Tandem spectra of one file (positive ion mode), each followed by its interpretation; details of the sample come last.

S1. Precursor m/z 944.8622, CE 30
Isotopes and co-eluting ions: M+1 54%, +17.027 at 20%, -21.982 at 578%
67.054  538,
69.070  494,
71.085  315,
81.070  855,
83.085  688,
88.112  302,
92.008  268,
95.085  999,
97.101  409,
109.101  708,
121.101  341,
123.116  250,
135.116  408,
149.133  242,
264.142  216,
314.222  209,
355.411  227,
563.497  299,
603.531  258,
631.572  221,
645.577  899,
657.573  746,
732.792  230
Composition C60H114NO6+; not identified further. Class: Glycerolipids. tR 1628 s.
Peak formulas, by exact mass: 732.792 C50H102NO+ | 603.531 C39H71O4+ | 149.133 C11H17+ | 135.116 C10H15+ | 123.116 C9H15+ | 121.101 C9H13+ | 109.101 C8H13+ | 97.101 C7H13+ | 95.085 C7H11+ | 83.085 C6H11+ | 81.070 C6H9+ | 71.085 C5H11+ | 69.070 C5H9+ | 67.054 C5H7+

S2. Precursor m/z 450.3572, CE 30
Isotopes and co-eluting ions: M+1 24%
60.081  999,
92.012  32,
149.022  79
Composition C27H48NO4+; not identified further. tR 1629 s.
Peak formulas, by exact mass: 149.022 C8H5O3+ | 60.081 C3H10N+

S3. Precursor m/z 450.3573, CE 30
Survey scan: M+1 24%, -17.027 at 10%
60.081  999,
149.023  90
Composition C27H48NO4+; not identified further. tR 1622 s.
Peak formulas, by exact mass: 149.023 C8H5O3+ | 60.081 C3H10N+

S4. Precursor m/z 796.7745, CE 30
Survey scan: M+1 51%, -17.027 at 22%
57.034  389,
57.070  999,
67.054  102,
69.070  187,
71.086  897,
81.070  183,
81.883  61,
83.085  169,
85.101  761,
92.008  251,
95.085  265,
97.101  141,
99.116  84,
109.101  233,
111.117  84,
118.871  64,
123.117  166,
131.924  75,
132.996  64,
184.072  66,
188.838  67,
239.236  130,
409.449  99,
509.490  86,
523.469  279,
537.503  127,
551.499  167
Ion C50H102NO5+, likely [M+NH4]+ of C50H98O5; structure open. Class: Glycerolipids. tR 1626 s.
Peak formulas, by exact mass: 509.490 C33H65O3+ | 239.236 C16H31O+ | 123.117 C9H15+ | 111.117 C8H15+ | 109.101 C8H13+ | 99.116 C7H15+ | 97.101 C7H13+ | 95.085 C7H11+ | 85.101 C6H13+ | 83.085 C6H11+ | 81.070 C6H9+ | 71.086 C5H11+ | 69.070 C5H9+ | 67.054 C5H7+ | 57.070 C4H9+ | 57.034 C3H5O+

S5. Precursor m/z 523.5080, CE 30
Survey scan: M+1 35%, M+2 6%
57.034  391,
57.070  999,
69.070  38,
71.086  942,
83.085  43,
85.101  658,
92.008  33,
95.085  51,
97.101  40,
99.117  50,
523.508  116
Tentative composition C34H67O3+. tR 1626 s.
Peak formulas, by exact mass: 523.508 precursor | 99.117 C7H15+ | 97.101 C7H13+ | 95.085 C7H11+ | 85.101 C6H13+ | 83.085 C6H11+ | 71.086 C5H11+ | 57.070 C4H9+ | 57.034 C3H5O+

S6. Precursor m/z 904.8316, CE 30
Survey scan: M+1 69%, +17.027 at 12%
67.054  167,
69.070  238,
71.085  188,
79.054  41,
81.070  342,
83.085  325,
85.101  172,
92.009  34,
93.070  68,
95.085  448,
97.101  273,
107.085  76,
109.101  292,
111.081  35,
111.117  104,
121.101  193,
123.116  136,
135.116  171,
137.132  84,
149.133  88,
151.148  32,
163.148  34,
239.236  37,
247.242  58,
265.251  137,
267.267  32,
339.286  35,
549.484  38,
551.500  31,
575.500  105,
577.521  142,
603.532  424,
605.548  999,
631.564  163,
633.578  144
Level 3: TG 54:2 | C57H106O6 | [M+NH4]+. tR 1622 s.
Peak formulas, by exact mass: 631.564 C41H75O4+ | 605.548 C39H73O4+ | 603.532 C39H71O4+ | 575.500 C37H67O4+ | 265.251 C18H33O+ | 247.242 C18H31+ | 149.133 C11H17+ | 137.132 C10H17+ | 135.116 C10H15+ | 123.116 C9H15+ | 121.101 C9H13+ | 111.117 C8H15+ | 109.101 C8H13+ | 107.085 C8H11+ | 97.101 C7H13+ | 95.085 C7H11+ | 93.070 C7H9+ | 85.101 C6H13+ | 83.085 C6H11+ | 81.070 C6H9+ | 79.054 C6H7+ | 71.085 C5H11+ | 69.070 C5H9+ | 67.054 C5H7+

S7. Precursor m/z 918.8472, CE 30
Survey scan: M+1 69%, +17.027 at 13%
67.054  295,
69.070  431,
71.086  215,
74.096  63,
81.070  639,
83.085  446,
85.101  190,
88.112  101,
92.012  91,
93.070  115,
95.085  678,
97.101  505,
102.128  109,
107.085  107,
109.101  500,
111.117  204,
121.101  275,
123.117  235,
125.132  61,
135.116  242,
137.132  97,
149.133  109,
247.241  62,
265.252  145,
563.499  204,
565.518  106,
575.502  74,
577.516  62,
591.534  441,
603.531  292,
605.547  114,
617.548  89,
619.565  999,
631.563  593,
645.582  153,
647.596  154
Composition C58H112NO6+; not identified further. Class: Glycerolipids. tR 1631 s.
Peak formulas, by exact mass: 647.596 C42H79O4+ | 645.582 C42H77O4+ | 631.563 C41H75O4+ | 619.565 C40H75O4+ | 617.548 C40H73O4+ | 603.531 C39H71O4+ | 591.534 C38H71O4+ | 577.516 C37H69O4+ | 575.502 C37H67O4+ | 565.518 C36H69O4+ | 265.252 C18H33O+ | 247.241 C18H31+ | 149.133 C11H17+ | 137.132 C10H17+ | 135.116 C10H15+ | 125.132 C9H17+ | 123.117 C9H15+ | 121.101 C9H13+ | 111.117 C8H15+ | 109.101 C8H13+ | 107.085 C8H11+ | 97.101 C7H13+ | 95.085 C7H11+ | 93.070 C7H9+ | 85.101 C6H13+ | 83.085 C6H11+ | 81.070 C6H9+ | 71.086 C5H11+ | 69.070 C5H9+ | 67.054 C5H7+

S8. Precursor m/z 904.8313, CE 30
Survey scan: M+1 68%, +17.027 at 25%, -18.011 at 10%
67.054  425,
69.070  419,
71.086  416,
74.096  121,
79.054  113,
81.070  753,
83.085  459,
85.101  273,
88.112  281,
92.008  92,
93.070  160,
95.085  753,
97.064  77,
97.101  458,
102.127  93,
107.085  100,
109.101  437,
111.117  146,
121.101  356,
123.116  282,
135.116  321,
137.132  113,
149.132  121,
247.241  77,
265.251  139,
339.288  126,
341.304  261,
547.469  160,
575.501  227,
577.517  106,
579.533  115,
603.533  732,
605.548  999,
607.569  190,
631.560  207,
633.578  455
Composition C57H110NO6+; not identified further. Class: Glycerolipids. tR 1629 s.
Peak formulas, by exact mass: 633.578 C41H77O4+ | 605.548 C39H73O4+ | 603.533 C39H71O4+ | 579.533 C37H71O4+ | 577.517 C37H69O4+ | 575.501 C37H67O4+ | 547.469 C35H63O4+ | 341.304 C21H41O3+ | 339.288 C21H39O3+ | 265.251 C18H33O+ | 247.241 C18H31+ | 149.132 C11H17+ | 137.132 C10H17+ | 135.116 C10H15+ | 123.116 C9H15+ | 121.101 C9H13+ | 111.117 C8H15+ | 109.101 C8H13+ | 107.085 C8H11+ | 97.101 C7H13+ | 97.064 C6H9O+ | 95.085 C7H11+ | 93.070 C7H9+ | 85.101 C6H13+ | 83.085 C6H11+ | 81.070 C6H9+ | 79.054 C6H7+ | 71.086 C5H11+ | 69.070 C5H9+ | 67.054 C5H7+

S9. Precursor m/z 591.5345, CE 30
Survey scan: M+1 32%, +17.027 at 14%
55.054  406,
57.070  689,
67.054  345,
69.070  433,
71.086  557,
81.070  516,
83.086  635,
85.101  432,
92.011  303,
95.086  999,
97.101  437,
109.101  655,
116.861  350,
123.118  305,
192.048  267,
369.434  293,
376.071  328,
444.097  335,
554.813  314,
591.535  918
Composition C38H71O4+; not identified further. Class: Glycerolipids. tR 1622 s.
Peak formulas, by exact mass: 591.535 precursor | 109.101 C8H13+ | 97.101 C7H13+ | 95.086 C7H11+ | 85.101 C6H13+ | 83.086 C6H11+ | 81.070 C6H9+ | 71.086 C5H11+ | 69.070 C5H9+ | 67.054 C5H7+ | 57.070 C4H9+ | 55.054 C4H7+

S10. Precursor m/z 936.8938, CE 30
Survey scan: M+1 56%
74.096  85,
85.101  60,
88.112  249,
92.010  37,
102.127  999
Composition C59H118NO6+; not identified further. Class: Glycerolipids. tR 1625 s.
Peak formulas, by exact mass: 85.101 C6H13+

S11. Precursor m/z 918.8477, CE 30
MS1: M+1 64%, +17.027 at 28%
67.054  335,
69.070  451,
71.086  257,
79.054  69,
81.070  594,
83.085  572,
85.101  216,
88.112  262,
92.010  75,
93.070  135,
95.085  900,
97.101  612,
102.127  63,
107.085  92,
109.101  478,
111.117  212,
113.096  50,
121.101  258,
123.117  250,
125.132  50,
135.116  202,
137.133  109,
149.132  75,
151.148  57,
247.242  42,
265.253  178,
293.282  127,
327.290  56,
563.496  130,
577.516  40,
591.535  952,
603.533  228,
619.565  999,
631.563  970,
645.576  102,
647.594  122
Composition C58H112NO6+; not identified further. Class: Glycerolipids. tR 1624 s.
Peak formulas, by exact mass: 647.594 C42H79O4+ | 631.563 C41H75O4+ | 619.565 C40H75O4+ | 603.533 C39H71O4+ | 591.535 C38H71O4+ | 265.253 C18H33O+ | 247.242 C18H31+ | 151.148 C11H19+ | 149.132 C11H17+ | 137.133 C10H17+ | 135.116 C10H15+ | 125.132 C9H17+ | 123.117 C9H15+ | 121.101 C9H13+ | 113.096 C7H13O+ | 111.117 C8H15+ | 109.101 C8H13+ | 107.085 C8H11+ | 97.101 C7H13+ | 95.085 C7H11+ | 93.070 C7H9+ | 85.101 C6H13+ | 83.085 C6H11+ | 81.070 C6H9+ | 79.054 C6H7+ | 71.086 C5H11+ | 69.070 C5H9+ | 67.054 C5H7+

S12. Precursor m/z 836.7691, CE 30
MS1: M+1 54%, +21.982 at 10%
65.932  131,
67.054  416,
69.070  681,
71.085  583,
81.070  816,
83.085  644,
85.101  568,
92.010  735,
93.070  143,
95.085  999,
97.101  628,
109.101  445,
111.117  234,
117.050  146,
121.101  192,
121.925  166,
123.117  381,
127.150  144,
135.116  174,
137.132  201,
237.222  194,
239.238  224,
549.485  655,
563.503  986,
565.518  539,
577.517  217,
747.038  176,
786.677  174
triacylglycerol; TG 49:1; C52H98O6; [M+NH4]+. tR 1624 s.
Peak formulas, by exact mass: 577.517 C37H69O4+ | 565.518 C36H69O4+ | 563.503 C36H67O4+ | 549.485 C35H65O4+ | 137.132 C10H17+ | 135.116 C10H15+ | 123.117 C9H15+ | 121.101 C9H13+ | 111.117 C8H15+ | 109.101 C8H13+ | 97.101 C7H13+ | 95.085 C7H11+ | 93.070 C7H9+ | 85.101 C6H13+ | 83.085 C6H11+ | 81.070 C6H9+ | 71.085 C5H11+ | 69.070 C5H9+ | 67.054 C5H7+

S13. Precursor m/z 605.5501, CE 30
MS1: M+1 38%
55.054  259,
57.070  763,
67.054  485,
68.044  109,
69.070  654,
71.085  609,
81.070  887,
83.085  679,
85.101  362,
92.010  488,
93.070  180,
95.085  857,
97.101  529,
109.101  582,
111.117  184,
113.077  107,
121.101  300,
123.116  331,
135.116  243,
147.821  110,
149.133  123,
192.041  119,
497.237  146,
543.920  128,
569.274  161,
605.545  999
Composition C39H73O4+; not identified further. Class: Glycerolipids. tR 1624 s.
Peak formulas, by exact mass: 605.545 precursor | 149.133 C11H17+ | 135.116 C10H15+ | 123.116 C9H15+ | 121.101 C9H13+ | 111.117 C8H15+ | 109.101 C8H13+ | 97.101 C7H13+ | 95.085 C7H11+ | 93.070 C7H9+ | 85.101 C6H13+ | 83.085 C6H11+ | 81.070 C6H9+ | 71.085 C5H11+ | 69.070 C5H9+ | 67.054 C5H7+ | 57.070 C4H9+ | 55.054 C4H7+

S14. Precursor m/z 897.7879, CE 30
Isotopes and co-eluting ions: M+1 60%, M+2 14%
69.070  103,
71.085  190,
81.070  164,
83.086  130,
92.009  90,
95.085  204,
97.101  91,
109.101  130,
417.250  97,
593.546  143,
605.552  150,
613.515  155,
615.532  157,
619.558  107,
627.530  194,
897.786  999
Tentative composition C56H106NaO6+. tR 1629 s.
Peak formulas, by exact mass: 897.786 precursor | 627.530 C39H72NaO4+ | 613.515 C38H70NaO4+ | 593.546 C36H74NaO4+ | 109.101 C8H13+ | 97.101 C7H13+ | 95.085 C7H11+ | 83.086 C6H11+ | 81.070 C6H9+ | 71.085 C5H11+ | 69.070 C5H9+

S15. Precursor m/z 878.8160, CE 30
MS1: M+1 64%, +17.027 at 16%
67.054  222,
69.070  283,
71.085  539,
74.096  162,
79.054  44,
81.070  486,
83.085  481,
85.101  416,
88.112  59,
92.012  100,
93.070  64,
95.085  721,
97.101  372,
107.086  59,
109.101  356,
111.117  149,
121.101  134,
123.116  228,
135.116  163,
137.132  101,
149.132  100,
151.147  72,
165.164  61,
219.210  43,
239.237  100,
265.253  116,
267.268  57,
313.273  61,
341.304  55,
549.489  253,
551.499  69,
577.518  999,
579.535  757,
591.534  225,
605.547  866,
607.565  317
Composition C55H108NO6+; not identified further. tR 1630 s.
Peak formulas, by exact mass: 607.565 C39H75O4+ | 605.547 C39H73O4+ | 591.534 C38H71O4+ | 577.518 C37H69O4+ | 341.304 C21H41O3+ | 313.273 C19H37O3+ | 267.268 C18H35O+ | 265.253 C18H33O+ | 239.237 C16H31O+ | 219.210 C16H27+ | 165.164 C12H21+ | 151.147 C11H19+ | 149.132 C11H17+ | 137.132 C10H17+ | 135.116 C10H15+ | 123.116 C9H15+ | 121.101 C9H13+ | 111.117 C8H15+ | 109.101 C8H13+ | 107.086 C8H11+ | 97.101 C7H13+ | 95.085 C7H11+ | 93.070 C7H9+ | 85.101 C6H13+ | 83.085 C6H11+ | 81.070 C6H9+ | 79.054 C6H7+ | 71.085 C5H11+ | 69.070 C5H9+ | 67.054 C5H7+

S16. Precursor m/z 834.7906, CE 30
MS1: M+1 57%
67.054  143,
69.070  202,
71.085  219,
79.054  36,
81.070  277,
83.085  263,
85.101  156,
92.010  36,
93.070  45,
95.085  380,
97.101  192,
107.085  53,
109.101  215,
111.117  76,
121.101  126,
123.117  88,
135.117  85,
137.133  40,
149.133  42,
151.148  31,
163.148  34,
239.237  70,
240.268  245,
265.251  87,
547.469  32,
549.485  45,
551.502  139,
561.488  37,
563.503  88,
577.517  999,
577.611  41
Composition C53H104NO5+; not identified further. Class: Glycerolipids. tR 1629 s.
Peak formulas, by exact mass: 577.517 C37H69O4+ | 563.503 C36H67O4+ | 551.502 C35H67O4+ | 549.485 C35H65O4+ | 265.251 C18H33O+ | 240.268 C16H34N+ | 149.133 C11H17+ | 135.117 C10H15+ | 123.117 C9H15+ | 121.101 C9H13+ | 111.117 C8H15+ | 109.101 C8H13+ | 107.085 C8H11+ | 97.101 C7H13+ | 95.085 C7H11+ | 93.070 C7H9+ | 85.101 C6H13+ | 83.085 C6H11+ | 81.070 C6H9+ | 71.085 C5H11+ | 69.070 C5H9+ | 67.054 C5H7+

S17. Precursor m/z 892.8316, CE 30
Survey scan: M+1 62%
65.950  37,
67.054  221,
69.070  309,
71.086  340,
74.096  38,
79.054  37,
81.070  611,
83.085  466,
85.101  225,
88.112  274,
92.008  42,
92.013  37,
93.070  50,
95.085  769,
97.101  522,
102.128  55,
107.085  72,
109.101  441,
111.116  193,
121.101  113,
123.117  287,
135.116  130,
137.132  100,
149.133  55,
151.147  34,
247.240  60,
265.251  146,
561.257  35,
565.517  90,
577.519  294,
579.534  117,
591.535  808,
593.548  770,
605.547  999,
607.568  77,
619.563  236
Composition C56H110NO6+; not identified further. Class: Glycerolipids. tR 1623 s.
Peak formulas, by exact mass: 619.563 C40H75O4+ | 605.547 C39H73O4+ | 593.548 C38H73O4+ | 591.535 C38H71O4+ | 579.534 C37H71O4+ | 577.519 C37H69O4+ | 565.517 C36H69O4+ | 265.251 C18H33O+ | 149.133 C11H17+ | 137.132 C10H17+ | 135.116 C10H15+ | 123.117 C9H15+ | 121.101 C9H13+ | 111.116 C8H15+ | 109.101 C8H13+ | 107.085 C8H11+ | 97.101 C7H13+ | 95.085 C7H11+ | 93.070 C7H9+ | 85.101 C6H13+ | 83.085 C6H11+ | 81.070 C6H9+ | 71.086 C5H11+ | 69.070 C5H9+ | 67.054 C5H7+

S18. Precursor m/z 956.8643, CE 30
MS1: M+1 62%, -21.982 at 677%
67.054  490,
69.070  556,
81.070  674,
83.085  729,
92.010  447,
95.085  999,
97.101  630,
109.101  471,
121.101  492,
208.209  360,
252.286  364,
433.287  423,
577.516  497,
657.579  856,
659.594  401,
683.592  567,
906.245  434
Ion C61H114NO6+, likely [M+NH4]+ of C61H110O6; structure open. tR 1621 s.
Peak formulas, by exact mass: 659.594 C43H79O4+ | 657.579 C43H77O4+ | 577.516 C37H69O4+ | 121.101 C9H13+ | 109.101 C8H13+ | 97.101 C7H13+ | 95.085 C7H11+ | 83.085 C6H11+ | 81.070 C6H9+ | 69.070 C5H9+ | 67.054 C5H7+

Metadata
Source: Mus musculus
Mass spectrometer: Thermo Q Exactive Orbitrap
Strain: 3T3-L1
Treatment: branched-chain fatty acid mix (iso-FA 16:0, iso-FA 17:0, anteiso-FA 17:0)
Dose: 100 uM
Genotype: wild type
Time: 96 h
Material: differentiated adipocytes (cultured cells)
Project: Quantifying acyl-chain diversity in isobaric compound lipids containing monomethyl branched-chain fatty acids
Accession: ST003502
